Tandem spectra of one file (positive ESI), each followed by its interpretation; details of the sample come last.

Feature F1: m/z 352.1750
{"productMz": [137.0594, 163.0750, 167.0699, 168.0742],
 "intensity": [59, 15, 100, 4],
 "annotation": ["C8H9O2+", "C10H11O2+", "C9H11O3+", ""]}
Likely formula C18H22O6 ([M+NH4]+, ion C18H26NO6+). Likely class: Linear 1,3-diarylpropanoids. Retention time: 558 s.
Structure candidates for C18H22O6 [M+NH4]+, most likely first: 0.45 COc1cc(O)c(CC(O)Cc2ccc(O)c(OC)c2)c(OC)c1 | 0.55 something else

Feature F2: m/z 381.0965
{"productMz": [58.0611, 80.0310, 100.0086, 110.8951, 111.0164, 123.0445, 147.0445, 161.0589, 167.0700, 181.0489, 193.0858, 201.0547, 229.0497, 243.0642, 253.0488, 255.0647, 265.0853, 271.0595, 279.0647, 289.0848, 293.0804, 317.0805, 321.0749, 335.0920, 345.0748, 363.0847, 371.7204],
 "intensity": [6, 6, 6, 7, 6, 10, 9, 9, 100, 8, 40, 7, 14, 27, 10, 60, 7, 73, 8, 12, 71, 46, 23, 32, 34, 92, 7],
 "annotation": ["", "", "", "", "", "C7H7O2+", "C9H7O2+", "C10H9O2+", "C9H11O3+", "C9H9O4+", "", "C12H9O3+", "C13H9O4+", "C14H11O4+", "C15H9O4+", "C15H11O4+", "C17H13O3+", "C15H11O5+", "C17H11O4+", "C19H13O3+", "C18H13O4+", "C20H13O4+", "C19H13O5+", "C20H15O5+", "C21H13O5+", "C21H15O6+", ""]}
Composition C21H17O7+; not identified further. Retention time: 557 s.

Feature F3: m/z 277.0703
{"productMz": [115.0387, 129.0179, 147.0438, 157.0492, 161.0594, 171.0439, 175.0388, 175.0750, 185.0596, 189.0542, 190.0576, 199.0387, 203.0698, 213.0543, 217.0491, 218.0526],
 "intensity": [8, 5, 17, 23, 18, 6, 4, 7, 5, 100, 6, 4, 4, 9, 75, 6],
 "annotation": ["C5H7O3+", "C5H5O4+", "C9H7O2+", "C7H9O4+", "C10H9O2+", "C11H7O2+", "C10H7O3+", "C11H11O2+", "C12H9O2+", "C11H9O3+", "", "C12H7O3+", "C12H11O3+", "C13H9O3+", "C12H9O4+", ""]}
Composition C14H13O6+; not identified further. Retention time: 539 s.

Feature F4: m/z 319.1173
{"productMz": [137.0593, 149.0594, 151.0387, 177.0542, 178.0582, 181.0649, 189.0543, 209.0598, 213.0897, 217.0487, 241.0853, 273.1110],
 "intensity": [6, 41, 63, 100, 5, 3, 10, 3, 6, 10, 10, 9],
 "annotation": ["C8H9O2+", "C9H9O2+", "C8H7O3+", "C10H9O3+", "", "", "C11H9O3+", "", "", "C12H9O4+", "C15H13O3+", "C16H17O4+"]}
Likely formula C17H18O6 ([M+H]+, ion C17H19O6+). Retention time: 539 s.
Structure candidates for C17H18O6 [M+H]+, most likely first: 0.41 COc1cc(C(=O)C(CO)c2ccc(O)c(OC)c2)ccc1O | 0.18 Erone, COc1cc(C(=O)C(CO)Oc2ccccc2OC)ccc1O | 0.07 COc1ccc(C(=O)C(O)Cc2ccc(O)c(OC)c2)c(O)c1 | 0.04 COc1ccc(O)c(C(=O)C(CO)c2ccc(OC)c(O)c2)c1 | 0.30 something else

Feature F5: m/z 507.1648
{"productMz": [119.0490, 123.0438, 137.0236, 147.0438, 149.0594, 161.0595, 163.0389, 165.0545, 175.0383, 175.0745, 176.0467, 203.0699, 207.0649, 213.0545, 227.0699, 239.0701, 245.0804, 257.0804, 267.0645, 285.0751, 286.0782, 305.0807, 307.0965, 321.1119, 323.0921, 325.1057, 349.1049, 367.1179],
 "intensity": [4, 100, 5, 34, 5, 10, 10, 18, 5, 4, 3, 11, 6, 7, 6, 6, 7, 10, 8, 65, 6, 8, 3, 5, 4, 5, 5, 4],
 "annotation": ["C8H7O+", "C7H7O2+", "C7H5O3+", "C9H7O2+", "C9H9O2+", "C10H9O2+", "C9H7O3+", "C9H9O3+", "C10H7O3+", "", "", "C12H11O3+", "C11H11O4+", "C13H9O3+", "C14H11O3+", "C15H11O3+", "C14H13O4+", "C15H13O4+", "C16H11O4+", "C16H13O5+", "", "C19H13O4+", "", "C20H17O4+", "C19H15O5+", "C19H17O5+", "", "C21H19O6+"]}
Likely formula C28H26O9 ([M+H]+, ion C28H27O9+). Retention time: 549 s.

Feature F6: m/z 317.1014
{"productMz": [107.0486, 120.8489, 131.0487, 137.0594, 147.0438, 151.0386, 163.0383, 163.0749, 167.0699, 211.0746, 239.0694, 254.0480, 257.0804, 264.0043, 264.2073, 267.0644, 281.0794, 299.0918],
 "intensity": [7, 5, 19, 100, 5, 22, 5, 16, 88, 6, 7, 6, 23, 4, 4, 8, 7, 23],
 "annotation": ["C7H7O+", "", "C9H7O+", "C8H9O2+", "C9H7O2+", "C8H7O3+", "C9H7O3+", "C10H11O2+", "C9H11O3+", "C14H11O2+", "C15H11O3+", "", "C15H13O4+", "", "", "C16H11O4+", "C17H13O4+", "C17H15O5+"]}
Likely formula C17H16O6 ([M+H]+, ion C17H17O6+). Retention time: 557 s.
Structure candidates for C17H16O6 [M+H]+, most likely first: 0.10 COc1ccc(CC2COc3cc(O)cc(O)c3C2=O)cc1O | 0.07 7,3'-Dihydroxy-2',4'-dimethoxyisoflavone, COc1c(C2COc3cc(O)ccc3C2=O)ccc(CO)c1O | 0.04 7-O-Methylpeltogynol, COc1ccc2c(c1)OC1c3cc(O)c(O)cc3COC1C2O | 0.79 something else

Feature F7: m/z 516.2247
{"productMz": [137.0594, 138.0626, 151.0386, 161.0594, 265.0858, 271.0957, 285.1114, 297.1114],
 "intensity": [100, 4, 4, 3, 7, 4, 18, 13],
 "annotation": ["C8H9O2+", "", "", "", "C17H13O3+", "", "C17H17O4+", "C18H17O4+"]}
Likely formula C27H30O9 ([M+NH4]+, ion C27H34NO9+). Retention time: 546 s.
Structure candidates for C27H30O9 [M+NH4]+, most likely first: 0.45 COc1cc(C(CO)C(O)c2cc(OC)c3c(c2)C(CO)C(c2ccc(O)c(OC)c2)O3)ccc1O | 0.55 something else

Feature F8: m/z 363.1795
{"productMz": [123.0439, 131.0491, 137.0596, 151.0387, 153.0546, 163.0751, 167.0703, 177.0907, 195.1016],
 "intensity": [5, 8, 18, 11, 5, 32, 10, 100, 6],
 "annotation": ["C7H7O2+", "C9H7O+", "C8H9O2+", "C8H7O3+", "C8H9O3+", "C10H11O2+", "C9H11O3+", "C11H13O2+", "C11H15O3+"]}
Likely formula C20H26O6 ([M+H]+, ion C20H27O6+). Retention time: 559 s.

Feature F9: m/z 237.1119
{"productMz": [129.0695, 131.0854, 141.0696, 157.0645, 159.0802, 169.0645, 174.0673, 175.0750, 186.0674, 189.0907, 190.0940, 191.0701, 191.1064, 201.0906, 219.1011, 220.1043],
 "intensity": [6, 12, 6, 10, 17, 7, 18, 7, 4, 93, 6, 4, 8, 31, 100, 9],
 "annotation": ["C10H9+", "C10H11+", "C11H9+", "C11H9O+", "C11H11O+", "C12H9O+", "C11H10O2+•", "C11H11O2+", "", "C12H13O2+", "", "", "C12H15O2+", "C13H13O2+", "C13H15O3+", ""]}
Likely formula C13H16O4 ([M+H]+, ion C13H17O4+). Retention time: 545 s.
Structure candidates for C13H16O4 [M+H]+, most likely first: 0.29 COc1cc(C2OCC3COCC32)ccc1O | 0.14 COc1cc(C23COCC2COC3)ccc1O | 0.57 something else

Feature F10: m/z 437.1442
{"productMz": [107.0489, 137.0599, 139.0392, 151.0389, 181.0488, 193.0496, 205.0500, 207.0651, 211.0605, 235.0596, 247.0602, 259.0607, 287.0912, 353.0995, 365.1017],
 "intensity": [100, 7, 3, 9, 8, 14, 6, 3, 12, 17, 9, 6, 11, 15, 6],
 "annotation": ["C7H7O+", "C8H9O2+", "", "C8H7O3+", "C9H9O4+", "C10H9O4+", "C11H9O4+", "", "C10H11O5+", "C12H11O5+", "C13H11O5+", "C14H11O5+", "C16H15O5+", "", "C21H17O6+"]}
Likely formula C21H24O10 ([M+H]+, ion C21H25O10+). Likely class: Linear 1,3-diarylpropanoids. Retention time: 549 s.
Structure candidates for C21H24O10 [M+H]+, most likely first: 0.19 Nothofagin, O=C(CCc1ccc(O)cc1)c1c(O)cc(O)c(C2OC(CO)C(O)C(O)C2O)c1O | 0.81 something else

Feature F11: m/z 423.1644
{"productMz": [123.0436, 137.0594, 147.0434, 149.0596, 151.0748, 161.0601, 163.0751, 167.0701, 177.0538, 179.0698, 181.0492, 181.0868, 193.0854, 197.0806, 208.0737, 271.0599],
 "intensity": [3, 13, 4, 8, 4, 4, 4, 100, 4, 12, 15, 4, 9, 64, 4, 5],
 "annotation": ["", "C8H9O2+", "", "C9H9O2+", "C9H11O2+", "", "C10H11O2+", "C9H11O3+", "", "C10H11O3+", "C9H9O4+", "", "C11H13O3+", "C10H13O4+", "", ""]}
Likely formula C21H26O9 ([M+H]+, ion C21H27O9+). Retention time: 553 s.
Structure candidates for C21H26O9 [M+H]+, most likely first: 0.09 COc1cc(C(=O)C(CO)Oc2c(OC)cc(C(C)O)cc2OC)cc(OC)c1O (in silico) | 0.05 COc1cc(C(CO)C(=O)C(CO)c2cc(OC)c(O)c(OC)c2)cc(OC)c1O | 0.04 COc1cc(C(O)C(CO)Oc2c(OC)cc(C(=O)CCO)cc2OC)ccc1O | 0.82 something else

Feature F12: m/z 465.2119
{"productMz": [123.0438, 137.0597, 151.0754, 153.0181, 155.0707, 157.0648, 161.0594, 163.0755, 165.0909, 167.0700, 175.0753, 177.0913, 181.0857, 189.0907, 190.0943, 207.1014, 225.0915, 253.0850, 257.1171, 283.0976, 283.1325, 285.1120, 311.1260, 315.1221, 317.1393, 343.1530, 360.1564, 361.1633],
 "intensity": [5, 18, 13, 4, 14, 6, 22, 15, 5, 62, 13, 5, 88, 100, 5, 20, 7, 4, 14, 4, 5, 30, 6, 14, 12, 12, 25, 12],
 "annotation": ["C7H7O2+", "C8H9O2+", "C9H11O2+", "C7H5O4+", "C8H11O3+", "C11H9O+", "C10H9O2+", "C10H11O2+", "C10H13O2+", "C9H11O3+", "C11H11O2+", "C11H13O2+", "C10H13O3+", "C12H13O2+", "", "C12H15O3+", "C15H13O2+", "C16H13O3+", "C16H17O3+", "", "C18H19O3+", "C17H17O4+", "", "C18H19O5+", "C18H21O5+", "C20H23O5+", "C20H24O6+•", "C20H25O6+"]}
Likely formula C24H32O9 ([M+H]+, ion C24H33O9+). Retention time: 554 s.

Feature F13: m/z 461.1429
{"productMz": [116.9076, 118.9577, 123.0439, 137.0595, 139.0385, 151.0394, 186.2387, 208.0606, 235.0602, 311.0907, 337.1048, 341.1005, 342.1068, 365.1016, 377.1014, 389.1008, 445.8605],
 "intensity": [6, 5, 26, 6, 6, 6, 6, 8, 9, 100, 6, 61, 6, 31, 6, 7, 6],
 "annotation": ["", "", "C7H7O2+", "C8H9O2+", "C7H7O3+", "C8H7O3+", "", "", "C12H11O5+", "C18H15O5+", "", "C19H17O6+", "", "C21H17O6+", "C22H17O6+", "C23H17O6+", ""]}
Likely formula C23H24O10 ([M+H]+, ion C23H25O10+). Retention time: 552 s.

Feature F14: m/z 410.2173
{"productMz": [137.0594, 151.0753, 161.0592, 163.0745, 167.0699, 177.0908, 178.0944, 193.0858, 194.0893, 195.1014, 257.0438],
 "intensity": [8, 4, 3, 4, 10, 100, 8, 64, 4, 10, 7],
 "annotation": ["C8H9O2+", "C9H11O2+", "", "C10H11O2+", "C9H11O3+", "C11H13O2+", "", "C11H13O3+", "", "C11H15O3+", ""]}
Likely formula C21H28O7 ([M+NH4]+, ion C21H32NO7+). Retention time: 553 s.

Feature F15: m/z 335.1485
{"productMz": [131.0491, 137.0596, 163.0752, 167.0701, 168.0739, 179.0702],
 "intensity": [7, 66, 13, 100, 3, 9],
 "annotation": ["C9H7O+", "C8H9O2+", "C10H11O2+", "C9H11O3+", "", "C10H11O3+"]}
Likely formula C18H22O6 ([M+H]+, ion C18H23O6+). Retention time: 558 s.
Structure candidates for C18H22O6 [M+H]+, most likely first: 0.10 COc1cc(O)c(CC(O)Cc2ccc(O)c(OC)c2)c(OC)c1 | 0.90 something else

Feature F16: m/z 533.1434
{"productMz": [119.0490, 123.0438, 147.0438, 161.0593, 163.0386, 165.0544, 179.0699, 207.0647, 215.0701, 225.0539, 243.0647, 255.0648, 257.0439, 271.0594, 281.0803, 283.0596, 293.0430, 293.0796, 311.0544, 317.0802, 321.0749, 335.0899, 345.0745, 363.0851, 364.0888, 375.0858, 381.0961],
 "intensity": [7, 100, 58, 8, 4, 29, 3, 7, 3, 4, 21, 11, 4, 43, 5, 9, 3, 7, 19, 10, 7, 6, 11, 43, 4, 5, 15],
 "annotation": ["C8H7O+", "C7H7O2+", "C9H7O2+", "C10H9O2+", "C9H7O3+", "C9H9O3+", "", "C11H11O4+", "", "", "C14H11O4+", "C15H11O4+", "C14H9O5+", "C15H11O5+", "C17H13O4+", "C16H11O5+", "", "C18H13O4+", "C17H11O6+", "C20H13O4+", "C19H13O5+", "C20H15O5+", "C21H13O5+", "C21H15O6+", "", "C22H15O6+", "C21H17O7+"]}
Likely formula C29H24O10 ([M+H]+, ion C29H25O10+). Retention time: 560 s.
Structure candidates for C29H24O10 [M+H]+, most likely first: 0.05 Oc1cc(O)cc(C2c3c(O)cc4c(c3OC2c2ccc(O)c(O)c2)CC(O)C(c2ccc(O)c(O)c2)O4)c1 (in silico) | 0.04 jezonocinol A, Oc1cc(O)cc(C2c3c(cc(O)c4c3OC(c3ccc(O)c(O)c3)C(O)C4)OC2c2ccc(O)c(O)c2)c1 | 0.04 Oc1cc(O)cc(C2c3c(cc4c(c3O)CC(O)C(c3ccc(O)c(O)c3)O4)OC2c2ccc(O)c(O)c2)c1 (in silico) | 0.87 something else

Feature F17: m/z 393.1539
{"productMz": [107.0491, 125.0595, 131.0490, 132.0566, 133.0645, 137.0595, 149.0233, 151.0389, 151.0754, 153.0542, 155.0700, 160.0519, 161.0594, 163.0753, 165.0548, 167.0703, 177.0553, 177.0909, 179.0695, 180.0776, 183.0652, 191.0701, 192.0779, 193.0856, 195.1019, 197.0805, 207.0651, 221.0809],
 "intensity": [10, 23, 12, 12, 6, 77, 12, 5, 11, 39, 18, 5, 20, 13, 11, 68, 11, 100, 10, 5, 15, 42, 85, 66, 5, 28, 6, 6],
 "annotation": ["C7H7O+", "C7H9O2+", "C9H7O+", "C9H8O+•", "C9H9O+", "C8H9O2+", "C8H5O3+", "C8H7O3+", "C9H11O2+", "C8H9O3+", "C8H11O3+", "", "C10H9O2+", "C10H11O2+", "C9H9O3+", "C9H11O3+", "C10H9O3+", "C11H13O2+", "C10H11O3+", "", "C9H11O4+", "C11H11O3+", "C11H12O3+•", "C11H13O3+", "C11H15O3+", "C10H13O4+", "C11H11O4+", "C12H13O4+"]}
Likely formula C20H24O8 ([M+H]+, ion C20H25O8+). Retention time: 559 s.

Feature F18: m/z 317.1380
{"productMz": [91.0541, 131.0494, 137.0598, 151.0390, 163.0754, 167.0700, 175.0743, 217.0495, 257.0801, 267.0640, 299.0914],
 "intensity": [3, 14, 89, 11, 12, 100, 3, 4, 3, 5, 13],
 "annotation": ["", "C9H7O+", "C8H9O2+", "C8H7O3+", "C10H11O2+", "C9H11O3+", "", "C12H9O4+", "", "", ""]}
Composition C18H21O5+; not identified further. Retention time: 557 s.

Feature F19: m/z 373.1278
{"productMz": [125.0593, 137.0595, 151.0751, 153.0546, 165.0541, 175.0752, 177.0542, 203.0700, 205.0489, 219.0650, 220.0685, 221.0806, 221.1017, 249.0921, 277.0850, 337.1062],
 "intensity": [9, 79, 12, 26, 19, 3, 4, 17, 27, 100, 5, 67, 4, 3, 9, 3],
 "annotation": ["C7H9O2+", "C8H9O2+", "C9H11O2+", "C8H9O3+", "C9H9O3+", "", "C10H9O3+", "C12H11O3+", "C11H9O4+", "C12H11O4+", "", "C12H13O4+", "", "", "C18H13O3+", ""]}
Composition C20H21O7+; not identified further. Retention time: 557 s.

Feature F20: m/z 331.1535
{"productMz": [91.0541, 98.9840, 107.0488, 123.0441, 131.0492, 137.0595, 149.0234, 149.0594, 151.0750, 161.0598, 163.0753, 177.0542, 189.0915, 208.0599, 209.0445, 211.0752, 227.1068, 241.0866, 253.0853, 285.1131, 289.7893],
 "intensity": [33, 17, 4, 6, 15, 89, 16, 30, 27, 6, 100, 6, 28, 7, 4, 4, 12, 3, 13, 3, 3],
 "annotation": ["C7H7+", "", "C7H7O+", "C7H7O2+", "C9H7O+", "C8H9O2+", "C8H5O3+", "C9H9O2+", "C9H11O2+", "C10H9O2+", "C10H11O2+", "C10H9O3+", "C12H13O2+", "", "C10H9O5+", "", "C15H15O2+", "", "C16H13O3+", "", ""]}
Likely formula C19H22O5 ([M+H]+, ion C19H23O5+). Retention time: 538 s.

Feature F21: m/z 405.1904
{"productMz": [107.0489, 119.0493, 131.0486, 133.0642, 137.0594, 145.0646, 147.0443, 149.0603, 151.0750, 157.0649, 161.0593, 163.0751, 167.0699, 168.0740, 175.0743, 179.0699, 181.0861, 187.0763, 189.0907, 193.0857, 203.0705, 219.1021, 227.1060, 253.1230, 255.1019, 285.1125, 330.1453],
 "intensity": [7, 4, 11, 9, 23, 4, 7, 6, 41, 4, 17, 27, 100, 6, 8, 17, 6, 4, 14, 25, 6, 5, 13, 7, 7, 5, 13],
 "annotation": ["C7H7O+", "C8H7O+", "C9H7O+", "C9H9O+", "C8H9O2+", "C10H9O+", "C9H7O2+", "C9H9O2+", "C9H11O2+", "C11H9O+", "C10H9O2+", "C10H11O2+", "C9H11O3+", "", "C11H11O2+", "C10H11O3+", "C10H13O3+", "", "C12H13O2+", "C11H13O3+", "C12H11O3+", "C13H15O3+", "C15H15O2+", "C17H17O2+", "C16H15O3+", "C17H17O4+", "C19H22O5+•"]}
Composition C22H29O7+; not identified further. Retention time: 542 s.

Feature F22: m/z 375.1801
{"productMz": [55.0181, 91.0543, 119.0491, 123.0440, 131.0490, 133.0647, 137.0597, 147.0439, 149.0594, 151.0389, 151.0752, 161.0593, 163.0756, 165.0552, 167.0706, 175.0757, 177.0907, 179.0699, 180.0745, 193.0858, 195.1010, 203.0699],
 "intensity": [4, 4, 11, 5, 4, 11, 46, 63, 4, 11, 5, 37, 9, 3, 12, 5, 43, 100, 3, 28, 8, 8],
 "annotation": ["", "C7H7+", "C8H7O+", "C7H7O2+", "C9H7O+", "C9H9O+", "C8H9O2+", "C9H7O2+", "", "C8H7O3+", "C9H11O2+", "C10H9O2+", "C10H11O2+", "", "C9H11O3+", "C11H11O2+", "C11H13O2+", "C10H11O3+", "", "C11H13O3+", "C11H15O3+", "C12H11O3+"]}
Composition C21H27O6+; not identified further. Retention time: 553 s.

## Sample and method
Listed for the study as a whole: Aspergillaceae sp., Meruliaceae sp.
Instrument: Q Exactive Plus
Preparation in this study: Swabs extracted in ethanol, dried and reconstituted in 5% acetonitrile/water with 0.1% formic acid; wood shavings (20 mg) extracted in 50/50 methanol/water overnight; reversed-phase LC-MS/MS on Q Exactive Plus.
Extract: 50/50 methanol/water
Material: unwetted wood shavings
Data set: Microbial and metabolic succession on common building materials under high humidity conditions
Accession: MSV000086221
